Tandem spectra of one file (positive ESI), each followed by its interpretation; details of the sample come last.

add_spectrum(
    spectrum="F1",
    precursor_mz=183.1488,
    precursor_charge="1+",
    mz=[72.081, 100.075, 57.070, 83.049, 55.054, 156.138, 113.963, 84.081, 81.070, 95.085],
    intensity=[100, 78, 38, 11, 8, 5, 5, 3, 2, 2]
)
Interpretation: Composition C10H19N2O+; not identified further. RT = 2.7 min.
Peaks: m/z 156.138 C9H18NO+ (HCN lost); m/z 100.075 C5H10NO+ (C5H9N lost); m/z 83.049 C5H7O+; m/z 72.081 C4H10N+; m/z 57.070 C4H9+; m/z 55.054 C4H7+

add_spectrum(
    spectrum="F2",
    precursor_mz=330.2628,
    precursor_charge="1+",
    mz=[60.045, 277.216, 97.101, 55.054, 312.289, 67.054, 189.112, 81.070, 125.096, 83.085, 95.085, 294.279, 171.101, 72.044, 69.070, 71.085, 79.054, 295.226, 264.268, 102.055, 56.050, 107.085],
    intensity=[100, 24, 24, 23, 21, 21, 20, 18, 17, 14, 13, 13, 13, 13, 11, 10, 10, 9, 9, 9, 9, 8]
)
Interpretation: Composition C18H36NO4+; not identified further. RT = 2.8 min.
Peaks: m/z 295.226 C18H31O3+ (H2O + NH3 lost); m/z 277.216 C18H29O2+ (2 H2O + NH3 lost); m/z 189.112 C9H17O4+; m/z 171.101 C9H15O3+; m/z 125.096 C8H13O+; m/z 107.085 C8H11+; m/z 97.101 C7H13+; m/z 95.085 C7H11+; m/z 83.085 C6H11+; m/z 81.070 C6H9+; m/z 79.054 C6H7+; m/z 71.085 C5H11+; m/z 69.070 C5H9+; m/z 67.054 C5H7+; m/z 55.054 C4H7+

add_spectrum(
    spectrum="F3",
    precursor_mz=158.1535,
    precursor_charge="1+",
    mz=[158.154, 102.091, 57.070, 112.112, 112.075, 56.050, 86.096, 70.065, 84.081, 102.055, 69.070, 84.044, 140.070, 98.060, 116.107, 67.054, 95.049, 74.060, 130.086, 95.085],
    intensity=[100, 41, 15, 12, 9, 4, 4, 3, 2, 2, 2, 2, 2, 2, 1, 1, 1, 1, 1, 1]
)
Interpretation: Ion C9H20NO+, likely [M+H]+ of C9H19NO; structure open. RT = 2.7 min.
Structure candidates for C9H19NO [M+H]+, most likely first: N,N-dibutylformamide, CCCCN(C=O)CCCC (0.06); N-(2-methylpropyl)pentanamide, CCCCC(=O)NCC(C)C (0.04); other (0.90)
Peaks: m/z 158.154 C9H20NO+ (precursor); m/z 112.112 C7H14N+ (C2H6O lost); m/z 102.091 C5H12NO+ (C4H8 lost); m/z 86.096 C5H12N+ (C4H8O lost); m/z 84.081 C5H10N+ (C4H10O lost); m/z 70.065 C4H8N+ (C5H12O lost); m/z 69.070 C5H9+ (C4H11NO lost); m/z 57.070 C4H9+; m/z 56.050 C3H6N+

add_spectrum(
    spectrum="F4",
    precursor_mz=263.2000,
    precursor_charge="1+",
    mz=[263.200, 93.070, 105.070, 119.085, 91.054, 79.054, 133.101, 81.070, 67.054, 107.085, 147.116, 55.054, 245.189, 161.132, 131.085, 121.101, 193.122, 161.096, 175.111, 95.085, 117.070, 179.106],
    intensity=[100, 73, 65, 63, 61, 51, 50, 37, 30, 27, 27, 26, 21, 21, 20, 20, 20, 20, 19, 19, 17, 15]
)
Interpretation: Composition C17H27O2+; not identified further. RT = 2.9 min.
Peaks: m/z 263.200 C17H27O2+ (precursor); m/z 245.189 C17H25O+ (H2O lost); m/z 193.122 C12H17O2+ (C5H10 lost); m/z 179.106 C11H15O2+ (C6H12 lost); m/z 175.111 C12H15O+ (C5H12O lost); m/z 161.132 C12H17+; m/z 161.096 C11H13O+; m/z 147.116 C11H15+; m/z 133.101 C10H13+; m/z 131.085 C10H11+; m/z 121.101 C9H13+; m/z 119.085 C9H11+; m/z 117.070 C9H9+; m/z 107.085 C8H11+; m/z 105.070 C8H9+; m/z 95.085 C7H11+; m/z 93.070 C7H9+; m/z 91.054 C7H7+; m/z 81.070 C6H9+; m/z 79.054 C6H7+; m/z 67.054 C5H7+; m/z 55.054 C4H7+

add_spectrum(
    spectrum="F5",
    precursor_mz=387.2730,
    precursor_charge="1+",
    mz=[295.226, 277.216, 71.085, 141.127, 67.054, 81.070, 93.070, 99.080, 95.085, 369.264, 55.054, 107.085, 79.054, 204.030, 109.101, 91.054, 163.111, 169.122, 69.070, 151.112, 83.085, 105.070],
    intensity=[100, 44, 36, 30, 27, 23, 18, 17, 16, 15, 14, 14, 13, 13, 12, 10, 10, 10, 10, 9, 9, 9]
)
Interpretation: Ion C21H39O6+, likely [M+H]+ of C21H38O6; structure open. RT = 2.6 min.
Peaks: m/z 369.264 C21H37O5+ (H2O lost); m/z 295.226 C18H31O3+ (C3H8O3 lost); m/z 277.216 C18H29O2+; m/z 169.122 C10H17O2+; m/z 163.111 C11H15O+; m/z 151.112 C10H15O+; m/z 141.127 C9H17O+; m/z 109.101 C8H13+; m/z 107.085 C8H11+; m/z 105.070 C8H9+; m/z 99.080 C6H11O+; m/z 95.085 C7H11+; m/z 93.070 C7H9+; m/z 91.054 C7H7+; m/z 83.085 C6H11+; m/z 81.070 C6H9+; m/z 79.054 C6H7+; m/z 71.085 C5H11+; m/z 69.070 C5H9+; m/z 67.054 C5H7+; m/z 55.054 C4H7+

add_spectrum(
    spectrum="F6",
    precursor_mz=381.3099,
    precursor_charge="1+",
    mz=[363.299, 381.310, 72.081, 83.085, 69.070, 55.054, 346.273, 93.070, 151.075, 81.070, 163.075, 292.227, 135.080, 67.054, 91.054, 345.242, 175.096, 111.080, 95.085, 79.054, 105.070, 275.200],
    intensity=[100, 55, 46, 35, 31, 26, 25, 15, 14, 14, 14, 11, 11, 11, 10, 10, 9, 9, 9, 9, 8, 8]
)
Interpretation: Ion formula probably C22H41N2O3+. RT = 2.7 min.
Peaks: m/z 381.310 C22H41N2O3+ (precursor); m/z 363.299 C22H39N2O2+ (H2O lost); m/z 346.273 C22H36NO2+ (H2O + NH3 lost); m/z 292.227 C18H30NO2+ (C4H11NO lost); m/z 163.075 C10H11O2+; m/z 151.075 C9H11O2+; m/z 135.080 C9H11O+; m/z 111.080 C7H11O+; m/z 105.070 C8H9+; m/z 95.085 C7H11+; m/z 93.070 C7H9+; m/z 91.054 C7H7+; m/z 83.085 C6H11+; m/z 81.070 C6H9+; m/z 79.054 C6H7+; m/z 72.081 C4H10N+; m/z 69.070 C5H9+; m/z 67.054 C5H7+; m/z 55.054 C4H7+

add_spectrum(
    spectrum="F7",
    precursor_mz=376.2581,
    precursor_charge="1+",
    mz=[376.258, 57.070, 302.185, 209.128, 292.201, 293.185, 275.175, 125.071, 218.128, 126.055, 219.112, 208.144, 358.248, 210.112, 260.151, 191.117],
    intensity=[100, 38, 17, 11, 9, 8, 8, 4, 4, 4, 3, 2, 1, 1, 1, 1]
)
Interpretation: Composition C21H34N3O3+; not identified further. Class: Benzene and substituted derivatives. RT = 2.8 min.
Peaks: m/z 376.258 C21H34N3O3+ (precursor); m/z 302.185 C17H24N3O2+ (C4H10O lost); m/z 293.185 C16H25N2O3+ (C5H9N lost); m/z 292.201 C16H26N3O2+ (C5H8O lost); m/z 275.175 C16H23N2O2+; m/z 219.112 C12H15N2O2+; m/z 218.128 C12H16N3O+; m/z 209.128 C11H17N2O2+; m/z 208.144 C11H18N3O+; m/z 126.055 C6H8NO2+; m/z 125.071 C6H9N2O+; m/z 57.070 C4H9+

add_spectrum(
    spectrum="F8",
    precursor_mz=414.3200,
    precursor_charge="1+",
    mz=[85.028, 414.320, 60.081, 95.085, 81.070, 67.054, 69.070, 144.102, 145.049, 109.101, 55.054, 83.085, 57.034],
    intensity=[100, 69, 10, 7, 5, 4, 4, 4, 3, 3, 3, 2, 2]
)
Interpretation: CAR 16:1;O, C23H43NO5, [M+H]+; acylcarnitine by its class-specific fragments. RT = 2.8 min.
Peaks: m/z 414.320 C23H44NO5+ (precursor); m/z 95.085 C7H11+; m/z 85.028 C4H5O2+; m/z 81.070 C6H9+; m/z 69.070 C5H9+; m/z 67.054 C5H7+; m/z 60.081 C3H10N+

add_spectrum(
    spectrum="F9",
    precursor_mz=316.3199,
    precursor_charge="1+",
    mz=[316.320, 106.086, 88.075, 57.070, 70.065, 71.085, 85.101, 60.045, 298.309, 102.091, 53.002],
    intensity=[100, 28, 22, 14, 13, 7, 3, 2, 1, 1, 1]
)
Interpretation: Composition C19H42NO2+; not identified further. RT = 2.8 min.
Peaks: m/z 316.320 C19H42NO2+ (precursor); m/z 298.309 C19H40NO+ (H2O lost); m/z 85.101 C6H13+; m/z 71.085 C5H11+; m/z 57.070 C4H9+

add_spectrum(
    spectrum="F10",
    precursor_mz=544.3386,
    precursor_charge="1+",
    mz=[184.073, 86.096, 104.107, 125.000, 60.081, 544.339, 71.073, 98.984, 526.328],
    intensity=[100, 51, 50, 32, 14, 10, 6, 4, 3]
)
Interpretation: [M+H]+ of LPC 20:4, C28H50NO7P (rule-based lipid annotation). RT = 2.9 min.
Peaks: m/z 544.339 C28H51NO7P+ (precursor); m/z 184.073 C5H15NO4P+; m/z 125.000 C2H6O4P+; m/z 104.107 C5H14NO+; m/z 98.984 H4O4P+; m/z 86.096 C5H12N+; m/z 60.081 C3H10N+

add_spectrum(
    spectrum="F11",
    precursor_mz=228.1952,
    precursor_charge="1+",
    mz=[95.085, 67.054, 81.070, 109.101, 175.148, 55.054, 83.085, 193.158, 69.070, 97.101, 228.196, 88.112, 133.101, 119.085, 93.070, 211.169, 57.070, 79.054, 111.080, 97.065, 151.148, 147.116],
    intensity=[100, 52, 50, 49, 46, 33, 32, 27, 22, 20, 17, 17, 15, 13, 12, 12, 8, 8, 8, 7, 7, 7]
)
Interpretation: Composition C13H26NO2+; not identified further. Class: Fatty Acyls. RT = 2.7 min.
Peaks: m/z 228.196 C13H26NO2+ (precursor); m/z 211.169 C13H23O2+ (NH3 lost); m/z 193.158 C13H21O+ (H2O + NH3 lost); m/z 175.148 C13H19+ (2 H2O + NH3 lost); m/z 151.148 C11H19+ (C2H7NO2 lost); m/z 147.116 C11H15+ (C2H11NO2 lost); m/z 133.101 C10H13+ (C3H13NO2 lost); m/z 119.085 C9H11+; m/z 111.080 C7H11O+; m/z 109.101 C8H13+; m/z 97.101 C7H13+; m/z 97.065 C6H9O+; m/z 95.085 C7H11+; m/z 93.070 C7H9+; m/z 88.112 C5H14N+; m/z 83.085 C6H11+; m/z 81.070 C6H9+; m/z 79.054 C6H7+; m/z 69.070 C5H9+; m/z 67.054 C5H7+; m/z 57.070 C4H9+; m/z 55.054 C4H7+

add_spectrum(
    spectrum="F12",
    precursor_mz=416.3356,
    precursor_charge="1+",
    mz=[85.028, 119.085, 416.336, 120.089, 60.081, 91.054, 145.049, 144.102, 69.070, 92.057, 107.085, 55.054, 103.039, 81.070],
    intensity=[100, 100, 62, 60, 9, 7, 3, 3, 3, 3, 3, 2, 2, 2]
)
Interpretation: CAR 16:0;O, C23H45NO5, [M+H]+; acylcarnitine by its class-specific fragments. RT = 2.8 min.
Peaks: m/z 416.336 C23H46NO5+ (precursor); m/z 119.085 C9H11+; m/z 91.054 C7H7+; m/z 85.028 C4H5O2+; m/z 60.081 C3H10N+

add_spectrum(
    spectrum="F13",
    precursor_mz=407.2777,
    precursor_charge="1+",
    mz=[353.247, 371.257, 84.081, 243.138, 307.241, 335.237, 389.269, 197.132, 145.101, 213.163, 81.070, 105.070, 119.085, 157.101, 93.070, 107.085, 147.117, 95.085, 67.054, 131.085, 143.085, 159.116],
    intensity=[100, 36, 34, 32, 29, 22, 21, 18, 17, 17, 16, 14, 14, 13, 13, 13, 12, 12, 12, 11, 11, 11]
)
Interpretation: [M+H]+ of 3-alpha-7-beta-12-keto (C24H38O5); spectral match. C(CC(C)C1CCC2C3C(O)CC4CC(O)CCC4(C)C3CC(=O)C12C)C(=O)O. Belongs to Steroids and steroid derivatives. RT = 2.6 min.
Peaks: m/z 389.269 C24H37O4+ (H2O lost); m/z 371.257 C24H35O3+ (2 H2O lost); m/z 353.247 C24H33O2+ (3 H2O lost); m/z 335.237 C24H31O+ (H8O4 lost); m/z 307.241 C23H31+; m/z 213.163 C16H21+; m/z 197.132 C15H17+; m/z 159.116 C12H15+; m/z 157.101 C12H13+; m/z 147.117 C11H15+; m/z 145.101 C11H13+; m/z 143.085 C11H11+; m/z 131.085 C10H11+; m/z 119.085 C9H11+; m/z 107.085 C8H11+; m/z 105.070 C8H9+; m/z 95.085 C7H11+; m/z 93.070 C7H9+; m/z 81.070 C6H9+

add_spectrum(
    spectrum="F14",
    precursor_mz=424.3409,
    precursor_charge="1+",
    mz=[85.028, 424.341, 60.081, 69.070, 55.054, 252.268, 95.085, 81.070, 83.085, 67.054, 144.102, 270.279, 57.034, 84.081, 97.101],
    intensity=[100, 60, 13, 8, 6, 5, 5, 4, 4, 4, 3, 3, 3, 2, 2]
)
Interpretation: Composition C25H46NO4+; not identified further. Class: Fatty Acyls. RT = 2.9 min.
Peaks: m/z 424.341 C25H46NO4+ (precursor); m/z 252.268 C17H34N+; m/z 95.085 C7H11+; m/z 85.028 C4H5O2+; m/z 81.070 C6H9+; m/z 69.070 C5H9+; m/z 60.081 C3H10N+; m/z 55.054 C4H7+

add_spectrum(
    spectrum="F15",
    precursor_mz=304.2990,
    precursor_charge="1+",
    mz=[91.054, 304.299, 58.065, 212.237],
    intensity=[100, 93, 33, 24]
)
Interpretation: [M]+ of C21H38N: Benzododecinium, CCCCCCCCCCCC[N+](C)(C)Cc1ccccc1, or an isomer much like it. Class: Benzene and substituted derivatives. RT = 2.9 min.
Structure candidates for C21H38N [M]+, most likely first: Benzododecinium, CCCCCCCCCCCC[N+](C)(C)Cc1ccccc1 (0.97); other (0.03)
Peaks: m/z 304.299 C21H38N+ (precursor); m/z 212.237 C14H30N+ (C7H8 lost); m/z 91.054 C7H7+; m/z 58.065 C3H8N+

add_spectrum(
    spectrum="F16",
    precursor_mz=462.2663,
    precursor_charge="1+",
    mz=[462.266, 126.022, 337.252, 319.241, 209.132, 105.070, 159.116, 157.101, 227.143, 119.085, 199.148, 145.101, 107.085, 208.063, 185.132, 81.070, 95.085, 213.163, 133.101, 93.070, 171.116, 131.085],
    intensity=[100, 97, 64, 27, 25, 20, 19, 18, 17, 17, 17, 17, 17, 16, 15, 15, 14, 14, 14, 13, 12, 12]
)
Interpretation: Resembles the [M+H-2H2O]+ spectrum of Taurocholic acid (CC(CCC(=O)NCCS(=O)(=O)O)C1CCC2C3C(O)CC4CC(O)CCC4(C)C3CC(O)C12C, m/z 480.2778); the precursor differs by -H2O. That gives C26H40NO4S+. The formula is firmer than the structure. RT = 2.7 min.
Peaks: m/z 462.266 C26H40NO4S+ (precursor); m/z 337.252 C24H33O+; m/z 319.241 C24H31+; m/z 213.163 C16H21+; m/z 209.132 C16H17+; m/z 208.063 C7H14NO4S+; m/z 199.148 C15H19+; m/z 185.132 C14H17+; m/z 171.116 C13H15+; m/z 159.116 C12H15+; m/z 157.101 C12H13+; m/z 145.101 C11H13+; m/z 133.101 C10H13+; m/z 131.085 C10H11+; m/z 126.022 C2H8NO3S+; m/z 119.085 C9H11+; m/z 107.085 C8H11+; m/z 105.070 C8H9+; m/z 95.085 C7H11+; m/z 93.070 C7H9+; m/z 81.070 C6H9+

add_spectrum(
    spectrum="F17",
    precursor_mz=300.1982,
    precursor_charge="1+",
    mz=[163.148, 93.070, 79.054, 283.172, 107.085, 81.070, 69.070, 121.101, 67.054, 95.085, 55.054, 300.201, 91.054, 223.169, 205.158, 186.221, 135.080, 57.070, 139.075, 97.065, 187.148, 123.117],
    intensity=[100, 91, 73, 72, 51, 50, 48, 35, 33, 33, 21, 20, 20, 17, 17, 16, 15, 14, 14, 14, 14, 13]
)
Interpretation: Composition C16H30NO2S+; not identified further. RT = 2.7 min.
Peaks: m/z 300.201 C16H30NO2S+ (precursor); m/z 283.172 C16H27O2S+ (NH3 lost); m/z 223.169 C14H23O2+ (C2H7NS lost); m/z 205.158 C14H21O+ (C2H9NOS lost); m/z 187.148 C14H19+; m/z 186.221 C12H28N+; m/z 163.148 C12H19+; m/z 139.075 C8H11O2+; m/z 135.080 C9H11O+; m/z 123.117 C9H15+; m/z 121.101 C9H13+; m/z 107.085 C8H11+; m/z 97.065 C6H9O+; m/z 95.085 C7H11+; m/z 93.070 C7H9+; m/z 91.054 C7H7+; m/z 81.070 C6H9+; m/z 79.054 C6H7+; m/z 69.070 C5H9+; m/z 67.054 C5H7+; m/z 57.070 C4H9+; m/z 55.054 C4H7+

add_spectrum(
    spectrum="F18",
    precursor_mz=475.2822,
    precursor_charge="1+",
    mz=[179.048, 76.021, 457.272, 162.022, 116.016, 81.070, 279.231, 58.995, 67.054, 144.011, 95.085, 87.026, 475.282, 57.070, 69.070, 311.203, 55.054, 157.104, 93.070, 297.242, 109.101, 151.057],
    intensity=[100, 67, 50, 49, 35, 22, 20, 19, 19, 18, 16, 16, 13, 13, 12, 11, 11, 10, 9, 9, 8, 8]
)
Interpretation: Ion formula probably C23H43N2O6S+. Class: Carboxylic acids and derivatives. RT = 2.7 min.
Peaks: m/z 475.282 C23H43N2O6S+ (precursor); m/z 457.272 C23H41N2O5S+ (H2O lost); m/z 311.203 C18H31O2S+; m/z 297.242 C18H33O3+; m/z 279.231 C18H31O2+; m/z 162.022 C5H8NO3S+; m/z 157.104 C9H17S+; m/z 151.057 C9H11S+; m/z 144.011 C5H6NO2S+; m/z 116.016 C4H6NOS+; m/z 109.101 C8H13+; m/z 95.085 C7H11+; m/z 93.070 C7H9+; m/z 87.026 C4H7S+; m/z 81.070 C6H9+; m/z 76.021 C2H6NS+; m/z 69.070 C5H9+; m/z 67.054 C5H7+; m/z 58.995 C2H3S+; m/z 57.070 C4H9+; m/z 55.054 C4H7+

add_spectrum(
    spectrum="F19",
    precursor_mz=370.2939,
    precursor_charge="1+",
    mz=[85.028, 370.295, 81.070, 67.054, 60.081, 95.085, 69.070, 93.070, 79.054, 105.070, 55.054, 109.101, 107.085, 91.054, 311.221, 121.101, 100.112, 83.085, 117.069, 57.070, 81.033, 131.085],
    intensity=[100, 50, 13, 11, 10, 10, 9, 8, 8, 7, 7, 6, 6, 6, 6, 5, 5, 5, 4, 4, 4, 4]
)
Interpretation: [M+H]+ of CAR 14:1, C21H39NO4 (rule-based lipid annotation). RT = 2.8 min.
Peaks: m/z 370.295 C21H40NO4+ (precursor); m/z 311.221 C18H31O4+ (C3H9N lost); m/z 121.101 C9H13+; m/z 117.069 C9H9+; m/z 109.101 C8H13+; m/z 107.085 C8H11+; m/z 105.070 C8H9+; m/z 100.112 C6H14N+; m/z 95.085 C7H11+; m/z 93.070 C7H9+; m/z 91.054 C7H7+; m/z 85.028 C4H5O2+; m/z 83.085 C6H11+; m/z 81.070 C6H9+; m/z 79.054 C6H7+; m/z 69.070 C5H9+; m/z 67.054 C5H7+; m/z 60.081 C3H10N+; m/z 55.054 C4H7+

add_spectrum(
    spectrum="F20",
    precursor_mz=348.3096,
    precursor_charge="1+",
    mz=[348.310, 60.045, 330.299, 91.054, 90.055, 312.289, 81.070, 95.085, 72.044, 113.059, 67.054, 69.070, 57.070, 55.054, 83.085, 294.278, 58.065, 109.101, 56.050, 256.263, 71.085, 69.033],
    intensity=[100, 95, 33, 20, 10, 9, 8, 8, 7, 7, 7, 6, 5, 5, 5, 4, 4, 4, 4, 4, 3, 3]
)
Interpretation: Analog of Cer 20:0;O3; mass difference -12.0000, -C. So [M+H]+ of C19H41NO4. The link is tentative. RT = 2.8 min.
Peaks: m/z 348.310 C19H42NO4+ (precursor); m/z 330.299 C19H40NO3+ (H2O lost); m/z 312.289 C19H38NO2+ (2 H2O lost); m/z 294.278 C19H36NO+ (3 H2O lost); m/z 109.101 C8H13+; m/z 95.085 C7H11+; m/z 91.054 C7H7+; m/z 90.055 C3H8NO2+; m/z 83.085 C6H11+; m/z 81.070 C6H9+; m/z 72.044 C3H6NO+; m/z 71.085 C5H11+; m/z 69.070 C5H9+; m/z 67.054 C5H7+; m/z 60.045 C2H6NO+; m/z 58.065 C3H8N+; m/z 57.070 C4H9+; m/z 56.050 C3H6N+; m/z 55.054 C4H7+

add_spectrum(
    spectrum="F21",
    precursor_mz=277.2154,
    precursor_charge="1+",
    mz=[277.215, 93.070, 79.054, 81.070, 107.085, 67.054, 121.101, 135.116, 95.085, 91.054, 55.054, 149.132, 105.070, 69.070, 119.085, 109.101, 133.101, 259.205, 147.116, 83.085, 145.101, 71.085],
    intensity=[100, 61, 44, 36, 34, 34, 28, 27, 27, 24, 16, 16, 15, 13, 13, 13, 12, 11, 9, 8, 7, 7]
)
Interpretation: Composition C18H29O2+; not identified further. RT = 2.8 min.
Peaks: m/z 277.215 C18H29O2+ (precursor); m/z 259.205 C18H27O+ (H2O lost); m/z 149.132 C11H17+; m/z 147.116 C11H15+; m/z 145.101 C11H13+; m/z 135.116 C10H15+; m/z 133.101 C10H13+; m/z 121.101 C9H13+; m/z 119.085 C9H11+; m/z 109.101 C8H13+; m/z 107.085 C8H11+; m/z 105.070 C8H9+; m/z 95.085 C7H11+; m/z 93.070 C7H9+; m/z 91.054 C7H7+; m/z 83.085 C6H11+; m/z 81.070 C6H9+; m/z 79.054 C6H7+; m/z 71.085 C5H11+; m/z 69.070 C5H9+; m/z 67.054 C5H7+; m/z 55.054 C4H7+

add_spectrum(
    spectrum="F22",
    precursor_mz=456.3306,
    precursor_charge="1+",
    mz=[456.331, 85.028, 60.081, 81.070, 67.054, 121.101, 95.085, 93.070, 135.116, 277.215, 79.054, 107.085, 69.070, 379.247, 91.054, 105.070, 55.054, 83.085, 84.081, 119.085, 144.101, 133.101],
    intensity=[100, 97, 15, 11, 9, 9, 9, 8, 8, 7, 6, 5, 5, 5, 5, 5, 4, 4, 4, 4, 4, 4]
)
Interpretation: Lipid: CAR 18:2;O2 (C25H45NO6, [M+H]+). RT = 2.7 min.
Peaks: m/z 456.331 C25H46NO6+ (precursor); m/z 379.247 C22H35O5+ (C3H11NO lost); m/z 277.215 C18H29O2+; m/z 135.116 C10H15+; m/z 121.101 C9H13+; m/z 119.085 C9H11+; m/z 107.085 C8H11+; m/z 105.070 C8H9+; m/z 95.085 C7H11+; m/z 93.070 C7H9+; m/z 91.054 C7H7+; m/z 85.028 C4H5O2+; m/z 84.081 C5H10N+; m/z 83.085 C6H11+; m/z 81.070 C6H9+; m/z 79.054 C6H7+; m/z 69.070 C5H9+; m/z 67.054 C5H7+; m/z 60.081 C3H10N+; m/z 55.054 C4H7+

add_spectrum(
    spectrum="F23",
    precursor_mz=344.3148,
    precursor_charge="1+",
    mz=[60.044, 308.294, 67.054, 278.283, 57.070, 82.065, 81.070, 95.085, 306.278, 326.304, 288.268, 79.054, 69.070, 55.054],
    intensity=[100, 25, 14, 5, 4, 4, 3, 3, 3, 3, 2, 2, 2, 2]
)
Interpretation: Composition C20H42NO3+; not identified further. RT = 2.8 min.
Peaks: m/z 308.294 C20H38NO+ (2 H2O lost); m/z 278.283 C19H36N+ (CH6O3 lost); m/z 67.054 C5H7+; m/z 60.044 C2H6NO+

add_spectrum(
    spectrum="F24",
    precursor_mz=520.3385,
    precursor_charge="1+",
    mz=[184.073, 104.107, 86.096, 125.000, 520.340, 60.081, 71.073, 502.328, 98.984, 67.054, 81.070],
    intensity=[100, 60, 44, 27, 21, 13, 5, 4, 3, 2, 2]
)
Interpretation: LPC 18:2, C26H50NO7P, [M+H]+; lysophosphatidylcholine by its class-specific fragments. RT = 2.9 min.
Peaks: m/z 520.340 C26H51NO7P+ (precursor); m/z 502.328 C26H49NO6P+ (H2O lost); m/z 184.073 C5H15NO4P+; m/z 125.000 C2H6O4P+; m/z 104.107 C5H14NO+; m/z 86.096 C5H12N+; m/z 60.081 C3H10N+

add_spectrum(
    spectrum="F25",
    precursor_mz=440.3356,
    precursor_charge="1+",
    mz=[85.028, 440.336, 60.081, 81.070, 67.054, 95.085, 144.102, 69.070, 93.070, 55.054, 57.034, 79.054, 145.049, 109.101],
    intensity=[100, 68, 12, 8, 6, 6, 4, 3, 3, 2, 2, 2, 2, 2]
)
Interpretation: [M+H]+ of CAR 18:2;O, C25H45NO5 (rule-based lipid annotation). RT = 2.8 min.
Peaks: m/z 440.336 C25H46NO5+ (precursor); m/z 95.085 C7H11+; m/z 85.028 C4H5O2+; m/z 81.070 C6H9+; m/z 67.054 C5H7+; m/z 60.081 C3H10N+

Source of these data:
Organism or sample type: Mus musculus
Acquired on: Q Exactive
Stomach position: right
Material: stomach tissue
Method: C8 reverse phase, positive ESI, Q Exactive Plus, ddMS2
Health: Chagas disease (infected)
Time: 89 days
Title: Mice GIMap Stomach Positive
